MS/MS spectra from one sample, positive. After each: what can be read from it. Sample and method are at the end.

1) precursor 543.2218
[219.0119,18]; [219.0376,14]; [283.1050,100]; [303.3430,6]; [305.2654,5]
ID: The ion is C28H32N4NaO6+. This ion alone may not settle the call. (p = 0.91). Observed at 52 s.
Peak assignments: m/z 219.0376 C8H8N2NaO4+; m/z 219.0119 C6H4N4NaO4+

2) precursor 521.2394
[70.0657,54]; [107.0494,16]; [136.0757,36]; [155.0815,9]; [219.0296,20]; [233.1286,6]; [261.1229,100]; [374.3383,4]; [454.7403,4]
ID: The ion is C28H33N4O6+. (p = 1.00). Observed at 54 s.
Peak assignments: m/z 261.1229 C14H17N2O3+; m/z 233.1286 C13H17N2O2+; m/z 155.0815 C7H11N2O2+; m/z 136.0757 C8H10NO+; m/z 107.0494 C7H7O+; m/z 70.0657 C4H8N+

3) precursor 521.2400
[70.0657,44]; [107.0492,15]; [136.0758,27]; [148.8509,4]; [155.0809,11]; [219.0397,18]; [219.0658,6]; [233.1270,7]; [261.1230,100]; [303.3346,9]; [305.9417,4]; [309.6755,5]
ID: The ion is C28H33N4O6+. (p = 1.00). Observed at 49 s.
Peak assignments: m/z 261.1230 C14H17N2O3+; m/z 219.0658 C12H11O4+; m/z 219.0397 C10H7N2O4+; m/z 155.0809 C7H11N2O2+; m/z 136.0758 C8H10NO+; m/z 107.0492 C7H7O+; m/z 70.0657 C4H8N+

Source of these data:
Sample origin: Streptomyces sp.
Instrument: Q Exactive HF
Method: high mass range acquisition
Title: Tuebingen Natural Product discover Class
